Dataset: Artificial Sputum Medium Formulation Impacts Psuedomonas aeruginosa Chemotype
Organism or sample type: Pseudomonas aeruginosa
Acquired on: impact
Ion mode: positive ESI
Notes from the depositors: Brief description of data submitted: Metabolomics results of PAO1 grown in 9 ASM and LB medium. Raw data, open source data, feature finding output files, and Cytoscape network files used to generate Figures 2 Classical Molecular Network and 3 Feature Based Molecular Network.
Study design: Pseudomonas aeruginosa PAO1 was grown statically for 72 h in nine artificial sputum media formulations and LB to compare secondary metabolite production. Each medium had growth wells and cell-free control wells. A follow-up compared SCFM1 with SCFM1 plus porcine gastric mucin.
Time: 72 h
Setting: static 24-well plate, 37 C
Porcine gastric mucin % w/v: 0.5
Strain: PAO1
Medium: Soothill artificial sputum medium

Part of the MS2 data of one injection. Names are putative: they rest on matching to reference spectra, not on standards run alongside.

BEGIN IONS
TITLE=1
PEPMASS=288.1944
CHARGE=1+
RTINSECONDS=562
82.0791 3
97.0685 3
139.0707 3
147.0676 5 C9H9NO+•
175.0626 29 C10H9NO2+•
176.0687 8
182.0630 3
186.0581 3
188.0685 12
189.0799 3
210.1476 3 C12H20NO2+ loss of C6H6
242.2505 3
244.1563 3
288.1954 100 precursor
END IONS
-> Composition C18H26NO2+; not identified further.

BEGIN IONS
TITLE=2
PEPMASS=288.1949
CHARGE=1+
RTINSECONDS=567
162.0531 4
175.0622 35 C10H9NO2+•
176.0679 5
178.0704 3
184.0762 3
188.0704 13 C11H10NO2+
201.0776 3
286.1842 4
288.1951 100 precursor
END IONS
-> Composition C18H26NO2+; not identified further.

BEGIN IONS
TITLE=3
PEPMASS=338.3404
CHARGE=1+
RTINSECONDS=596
69.0701 53 C5H9+
81.0708 38
83.0857 80 C6H11+
95.0853 74 C7H11+
97.0644 41 C6H9O+
97.1015 89 C7H13+
100.0752 69 C5H10NO+
107.0856 56 C8H11+
109.1005 50 C8H13+
111.1166 42 C8H15+
114.0909 51 C6H12NO+
121.1009 70 C9H13+
125.0953 39 C8H13O+
128.1060 37 C7H14NO+
135.1160 100 C10H15+
149.1324 61 C11H17+
303.3042 46 C22H39+ loss of H2O + NH3
338.3405 77 precursor
END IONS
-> Composition C22H44NO+; not identified further.

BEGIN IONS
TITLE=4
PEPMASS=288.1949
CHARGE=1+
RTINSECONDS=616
123.0798 2 C8H11O+
125.0683 3
127.0747 2 C7H11O2+
132.0472 2
132.0833 2
139.0798 2
146.0588 3 C9H8NO+
147.0572 3
159.0680 3 C10H9NO+•
175.0625 22 C10H9NO2+•
176.0674 7
186.0530 2
187.0578 2
188.0707 8 C11H10NO2+
200.0773 3
286.1821 3
288.1951 100 precursor
END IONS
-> Composition C18H26NO2+; not identified further.

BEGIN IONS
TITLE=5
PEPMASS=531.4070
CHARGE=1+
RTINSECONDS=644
71.0855 4 C5H11+
73.0277 13 C3H5O2+
83.0862 7 C6H11+
97.1024 7
99.1163 9 C7H15+
104.9997 100 C3H5O2S+
106.0034 5
106.9985 9
111.1208 4
123.0132 7
159.0199 7
161.0621 4 C7H13O2S+
273.1884 7 C15H29O2S+
292.2021 4
345.2109 15
347.1950 4
END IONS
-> Ion C30H59O5S+, likely [M+H]+ of C30H58O5S; structure open.
Ranked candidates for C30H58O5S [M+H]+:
  Didodecyl 3,3'-sulphinylbispropionate, CCCCCCCCCCCCOC(=O)CC[S+]([O-])CCC(=O)OCCCCCCCCCCCC 44%
  CCCCCCCCCCCCOC(=O)CCSCCC(=O)OCCCCCCC(O)CCCCC 4%
  CCCCCCCCCCCCOC(=O)CCSCC(O)C(=O)OCCCCCCCCCCCC 3%
  CCCCCCCCCCCCOC(=O)CCSCCC(=O)OCCCCCCCCCCCCO (in silico) 3%
  not listed 46%

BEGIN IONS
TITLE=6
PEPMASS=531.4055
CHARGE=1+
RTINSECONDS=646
71.0861 7 C5H11+
73.0297 5
85.1002 6 C6H13+
97.1085 5
105.0003 100 C3H5O2S+
123.0123 10
127.1563 6
129.0344 5
177.0190 11
255.1796 4
273.1886 15 C15H29O2S+
345.2095 21 C18H33O4S+
346.2152 6
347.2104 4
364.2299 4
531.4118 5 precursor
END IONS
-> Ion C30H59O5S+, likely [M+H]+ of C30H58O5S; structure open.
Ranked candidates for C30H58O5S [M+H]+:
  Didodecyl 3,3'-sulphinylbispropionate, CCCCCCCCCCCCOC(=O)CC[S+]([O-])CCC(=O)OCCCCCCCCCCCC 44%
  CCCCCCCCCCCCOC(=O)CCSCCC(=O)OCCCCCCC(O)CCCCC 4%
  CCCCCCCCCCCCOC(=O)CCSCC(O)C(=O)OCCCCCCCCCCCC 3%
  CCCCCCCCCCCCOC(=O)CCSCCC(=O)OCCCCCCCCCCCCO (in silico) 3%
  not listed 46%

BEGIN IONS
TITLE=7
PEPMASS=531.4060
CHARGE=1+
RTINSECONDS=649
69.0698 5 C5H9+
73.0290 9 C3H5O2+
85.1005 9 C6H13+
86.1037 5
99.1173 8 C7H15+
105.0002 100 C3H5O2S+
106.0014 10
106.9962 6 C2H3O5+
111.1179 5
113.1319 4 C8H17+
123.0097 13
159.0099 8 C6H7O3S+
177.0211 5 C6H9O4S+
272.1615 5
273.1845 11 C18H25O2+
345.2092 19 C18H33O4S+
346.2076 5
529.4266 5
END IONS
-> Ion C30H59O5S+, likely [M+H]+ of C30H58O5S; structure open.
Ranked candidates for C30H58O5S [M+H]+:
  Didodecyl 3,3'-sulphinylbispropionate, CCCCCCCCCCCCOC(=O)CC[S+]([O-])CCC(=O)OCCCCCCCCCCCC 44%
  CCCCCCCCCCCCOC(=O)CCSCCC(=O)OCCCCCCC(O)CCCCC 4%
  CCCCCCCCCCCCOC(=O)CCSCC(O)C(=O)OCCCCCCCCCCCC 3%
  CCCCCCCCCCCCOC(=O)CCSCCC(=O)OCCCCCCCCCCCCO (in silico) 3%
  not listed 46%

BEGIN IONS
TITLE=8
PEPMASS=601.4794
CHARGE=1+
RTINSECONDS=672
123.0418 1 C5H8NaO2+
123.1168 1
149.1289 1
159.1167 1
200.1323 1
260.1685 1
288.1985 3
313.9163 1
317.2129 1
319.2236 22 C18H32NaO3+
320.2318 2
321.2377 2 C18H34NaO3+
472.3086 1
525.9031 1
526.8955 2
599.3844 1
599.4687 5
601.4803 100 precursor
END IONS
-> Ion C36H66NaO5+, likely [M+Na]+ of C36H66O5; structure open.

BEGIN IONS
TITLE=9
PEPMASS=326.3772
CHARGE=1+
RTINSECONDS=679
71.0854 4 C5H11+
123.1116 3
183.0620 4
184.2105 3
186.2207 21 C12H28N+
209.0761 3
223.9717 3
238.1127 3
255.1195 3
326.3779 100 precursor
END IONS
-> Composition C22H48N+; not identified further. Class: Organonitrogen compounds.

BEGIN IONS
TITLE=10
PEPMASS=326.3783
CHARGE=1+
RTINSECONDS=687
183.0653 2
186.2212 18 C12H28N+
187.2238 3
223.0896 2
326.3767 100 precursor
END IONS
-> [M]+ of C22H48N: Didecyl-dimethylammonium, CCCCCCCCCC[N+](C)(C)CCCCCCCCCC, or an isomer much like it.
Ranked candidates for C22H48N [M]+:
  Didecyl-dimethylammonium, CCCCCCCCCC[N+](C)(C)CCCCCCCCCC 95%
  not listed 5%

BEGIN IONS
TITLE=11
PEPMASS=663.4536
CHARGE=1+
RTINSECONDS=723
205.1945 5
240.1571 7
264.2712 10
357.1467 5
382.3071 6
383.1419 15 C22H24O4P+
439.2005 19 C26H32O4P+
440.2070 14
465.3234 5
495.2641 100 C30H40O4P+
496.2654 36
497.2672 8
551.3295 53 C34H48O4P+
552.3318 17
607.3931 33 C38H56O4P+ loss of C4H8
608.4026 17
609.3895 7
663.4497 23 precursor
END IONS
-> Putatively Tris(2,4-di-tert-butylphenyl)phosphate (C42H63O4P, [M+H]+): CC(C)(C)c1ccc(OP(=O)(Oc2ccc(C(C)(C)C)cc2C(C)(C)C)Oc2ccc(C(C)(C)C)cc2C(C)(C)C)c(C(C)(C)C)c1

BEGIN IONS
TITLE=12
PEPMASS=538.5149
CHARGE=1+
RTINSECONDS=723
83.0876 2
252.2688 8 C17H34N+
253.2743 3
260.1616 3
261.1653 2
264.2670 100 C18H34N+
265.2709 22
282.2768 20 C18H36NO+
283.2795 3
520.5046 6 C34H66NO2+ loss of H2O
521.5052 3
END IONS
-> [M+H]+ of Cer 18:1;O2/16:0, C34H67NO3 (rule-based lipid annotation).

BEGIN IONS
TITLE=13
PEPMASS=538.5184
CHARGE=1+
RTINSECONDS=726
252.2679 12 C17H34N+
253.2699 3
264.2673 100 C18H34N+
265.2703 21
282.2780 15 C18H36NO+
283.2811 4
520.5048 3
END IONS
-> Level 3: Cer 18:1;O2/16:0 | C34H67NO3 | [M+H]+.

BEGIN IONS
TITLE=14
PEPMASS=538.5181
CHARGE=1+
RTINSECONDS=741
82.0644 2
109.0988 2
165.1004 3
167.1173 2
207.0992 2
236.1288 2
252.2676 16 C17H34N+
253.2694 4
264.2664 100 C18H34N+
265.2681 17
266.2765 5
282.2776 29 C18H36NO+
283.2751 4
311.1450 2
350.2407 2
520.5087 8 C34H66NO2+ loss of H2O
536.2864 2
536.6131 3
END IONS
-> Lipid: Cer 18:1;O2/16:0 (C34H67NO3, [M+H]+).

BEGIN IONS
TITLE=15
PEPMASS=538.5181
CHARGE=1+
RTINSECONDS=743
95.0882 3
96.0811 2
97.0651 2
151.0352 2
191.1021 2
224.1008 2
252.2683 19 C17H34N+
253.2703 9
256.2632 5 C16H34NO+
258.1482 4
264.2670 100 C18H34N+
265.2705 23
282.2792 24 C18H36NO+
284.2835 3
295.1503 3
502.5065 3
520.5089 10 C34H66NO2+ loss of H2O
521.5110 5
END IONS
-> Cer 18:1;O2/16:0, C34H67NO3, [M+H]+; ceramide by its class-specific fragments.

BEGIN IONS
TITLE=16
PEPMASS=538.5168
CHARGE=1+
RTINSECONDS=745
149.1340 4
165.0911 5 C10H13O2+
179.0693 5
232.0658 4
252.2690 23 C17H34N+
256.2621 6 C16H34NO+
264.2678 100 C18H34N+
265.2683 26
265.2925 4
274.1779 12
275.1879 6
277.1454 5
282.2783 13 C18H36NO+
283.2884 5
331.1779 5
381.2000 5
520.5032 9
536.5824 4
END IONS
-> Cer 18:1;O2/16:0, C34H67NO3, [M+H]+; ceramide by its class-specific fragments.

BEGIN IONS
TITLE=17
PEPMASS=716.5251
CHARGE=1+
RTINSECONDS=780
71.0737 4
95.0853 11 C7H11+
99.0859 4
153.1248 4
184.0724 100 C5H15NO4P+
237.2194 6 C16H29O+
239.2370 7 C16H31O+
247.2418 4
263.2388 5
264.2418 4
308.2943 5 C20H38NO+
337.2805 4
575.5029 94 C37H67O4+
575.5564 4
576.5105 34 C33H71NO4P+
577.5151 35 C37H69O4+
578.5223 10
579.5406 5
END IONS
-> Composition C39H75NO8P+; not identified further.

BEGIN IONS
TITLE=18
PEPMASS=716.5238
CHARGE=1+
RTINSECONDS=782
109.0997 3
123.1148 3
127.1506 4
135.1177 6
177.1629 4 C13H21+
184.0728 100 C5H15NO4P+
185.0793 3
195.0029 5
204.0901 3
239.2288 5
245.2261 4
265.2502 3
458.7392 4
575.5027 62 C37H67O4+
576.5089 30
577.5147 26 C37H69O4+
578.5258 6
579.5406 5
END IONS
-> Composition C39H75NO8P+; not identified further.

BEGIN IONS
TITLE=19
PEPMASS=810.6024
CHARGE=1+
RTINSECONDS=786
86.0959 3
124.9999 3
146.9816 10 C2H5NaO4P+
184.0726 100
185.0779 3
222.0892 2
605.5519 3
606.5554 2
625.5166 5
627.5331 4
628.5287 3
629.5378 4
751.5215 7 C41H77NaO8P+ loss of C3H9N
808.5830 4
810.5997 13 precursor
END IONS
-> Composition C44H86NNaO8P+; not identified further.
